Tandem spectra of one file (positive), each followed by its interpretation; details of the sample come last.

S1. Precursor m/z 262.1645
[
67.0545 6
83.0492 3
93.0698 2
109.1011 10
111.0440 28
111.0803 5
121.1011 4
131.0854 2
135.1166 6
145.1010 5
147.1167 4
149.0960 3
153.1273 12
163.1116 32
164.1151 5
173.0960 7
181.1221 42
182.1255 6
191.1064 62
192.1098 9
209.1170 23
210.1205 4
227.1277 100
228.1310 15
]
C12H24NO5+; most likely C12H20O5 as [M+NH4]+. No structure assigned. Elutes at 181 s.
Fragment ions: 227.1277: C12H19O4+ (H2O + NH3 lost); 209.1170: C12H17O3+ (2 H2O + NH3 lost); 191.1064: C12H15O2+ (H9NO3 lost); 181.1221: C11H17O2+ (CH7NO3 lost); 173.0960: C12H13O+ (H11NO4 lost); 163.1116: C11H15O+ (CH9NO4 lost); 153.1273: C10H17O+; 147.1167: C11H15+; 145.1010: C11H13+; 135.1166: C10H15+; 111.0803: C7H11O+; 111.0440: C6H7O2+; 109.1011: C8H13+; 67.0545: C5H7+
Chance of each structure for C12H20O5 [M+NH4]+: 0.30 4-Oxododecanedioic acid, O=C(O)CCCCCCCC(=O)CCC(=O)O; 0.04 6-Oxododecanedioic acid, O=C(O)CCCCCC(=O)CCCCC(=O)O; 0.66 none of these

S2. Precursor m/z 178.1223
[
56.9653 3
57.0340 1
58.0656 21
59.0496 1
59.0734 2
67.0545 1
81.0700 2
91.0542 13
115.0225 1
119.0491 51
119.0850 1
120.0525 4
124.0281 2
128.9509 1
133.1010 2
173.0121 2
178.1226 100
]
Composition C11H16NO+; not identified further. Elutes at 174 s.
Fragment ions: 178.1226: C11H16NO+ precursor; 119.0491: C8H7O+ (C3H9N lost); 91.0542: C7H7+ (C4H9NO lost); 81.0700: C6H9+ (C5H7NO lost); 58.0656: C3H8N+
Chance of each structure for C11H16NO [M]+: 0.34 (3-formylphenyl)methyl-trimethylazanium, C[N+](C)(C)Cc1cccc(C=O)c1; 0.27 (2-formylphenyl)methyl-trimethylazanium, C[N+](C)(C)Cc1ccccc1C=O; 0.16 trimethyl(phenacyl)azanium, C[N+](C)(C)CC(=O)c1ccccc1; 0.04 (4-formylphenyl)methyl-trimethylazanium, C[N+](C)(C)Cc1ccc(C=O)cc1; 0.19 none of these

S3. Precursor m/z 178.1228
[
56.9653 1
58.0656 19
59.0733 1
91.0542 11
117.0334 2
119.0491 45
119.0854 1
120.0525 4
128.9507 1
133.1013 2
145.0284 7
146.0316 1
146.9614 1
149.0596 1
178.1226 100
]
Composition C11H16NO+; not identified further. Elutes at 147 s.
Fragment ions: 178.1226: C11H16NO+ precursor; 119.0491: C8H7O+ (C3H9N lost); 91.0542: C7H7+ (C4H9NO lost); 58.0656: C3H8N+
Chance of each structure for C11H16NO [M]+: 0.34 (3-formylphenyl)methyl-trimethylazanium, C[N+](C)(C)Cc1cccc(C=O)c1; 0.27 (2-formylphenyl)methyl-trimethylazanium, C[N+](C)(C)Cc1ccccc1C=O; 0.16 trimethyl(phenacyl)azanium, C[N+](C)(C)CC(=O)c1ccccc1; 0.04 (4-formylphenyl)methyl-trimethylazanium, C[N+](C)(C)Cc1ccc(C=O)cc1; 0.19 none of these

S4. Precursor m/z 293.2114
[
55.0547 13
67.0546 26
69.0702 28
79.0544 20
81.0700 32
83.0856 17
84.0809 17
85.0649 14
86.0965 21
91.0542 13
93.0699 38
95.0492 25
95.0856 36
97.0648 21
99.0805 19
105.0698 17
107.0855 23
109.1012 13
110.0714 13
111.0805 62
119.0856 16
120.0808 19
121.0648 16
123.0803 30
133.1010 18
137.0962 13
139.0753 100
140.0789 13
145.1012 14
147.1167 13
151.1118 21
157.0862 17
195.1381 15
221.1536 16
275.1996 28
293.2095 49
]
Level 4: C18H29O3+. Elutes at 169 s.
Fragment ions: 293.2095: C18H29O3+ precursor; 275.1996: C18H27O2+ (H2O lost); 221.1536: C14H21O2+ (C4H8O lost); 195.1381: C12H19O2+ (C6H10O lost); 157.0862: C8H13O3+; 151.1118: C10H15O+; 147.1167: C11H15+; 145.1012: C11H13+; 139.0753: C8H11O2+; 137.0962: C9H13O+; 123.0803: C8H11O+; 121.0648: C8H9O+; 119.0856: C9H11+; 111.0805: C7H11O+; 109.1012: C8H13+; 107.0855: C8H11+; 105.0698: C8H9+; 99.0805: C6H11O+; 97.0648: C6H9O+; 95.0856: C7H11+; 95.0492: C6H7O+; 93.0699: C7H9+; 91.0542: C7H7+; 85.0649: C5H9O+; 83.0856: C6H11+; 81.0700: C6H9+; 79.0544: C6H7+; 69.0702: C5H9+; 67.0546: C5H7+; 55.0547: C4H7+

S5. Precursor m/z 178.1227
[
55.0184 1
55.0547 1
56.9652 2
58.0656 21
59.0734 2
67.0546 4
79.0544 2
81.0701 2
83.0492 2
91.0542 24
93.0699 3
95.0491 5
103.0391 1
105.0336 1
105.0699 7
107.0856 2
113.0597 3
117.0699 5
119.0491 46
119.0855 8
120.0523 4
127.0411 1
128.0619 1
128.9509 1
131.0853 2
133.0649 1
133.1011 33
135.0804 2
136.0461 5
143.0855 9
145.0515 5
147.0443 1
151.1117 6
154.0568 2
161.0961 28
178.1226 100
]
Composition C11H16NO+; not identified further. Elutes at 162 s.
Fragment ions: 178.1226: C11H16NO+ precursor; 161.0961: C11H13O+ (NH3 lost); 151.1117: C10H15O+ (HCN lost); 143.0855: C11H11+ (H2O + NH3 lost); 135.0804: C9H11O+ (C2H5N lost); 119.0855: C9H11+ (C2H5NO lost); 119.0491: C8H7O+ (C3H9N lost); 117.0699: C9H9+ (C2H7NO lost); 105.0699: C8H9+ (C3H7NO lost); 95.0491: C6H7O+ (C5H9N lost); 93.0699: C7H9+ (C4H7NO lost); 91.0542: C7H7+ (C4H9NO lost); 81.0701: C6H9+ (C5H7NO lost); 79.0544: C6H7+ (C5H9NO lost); 67.0546: C5H7+; 58.0656: C3H8N+
Chance of each structure for C11H16NO [M]+: 0.08 (3-formylphenyl)methyl-trimethylazanium, C[N+](C)(C)Cc1cccc(C=O)c1; 0.05 (2-formylphenyl)methyl-trimethylazanium, C[N+](C)(C)Cc1ccccc1C=O; 0.87 none of these

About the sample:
Source: Mus musculus
Instrument: Q Exactive
Preparation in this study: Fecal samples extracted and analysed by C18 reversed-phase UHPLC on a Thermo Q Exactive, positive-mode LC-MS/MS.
Material: feces
Time: before sleep disruption
Method: C18 RP UHPLC, Q Exactive, positive mode
Medium: regular chow diet
Strain: C57BL/6N
Latitude and longitude as deposited: 42.06 N, 87.67 W
Treatment: control (no sleep disruption)
Project: ONR MouseStudy
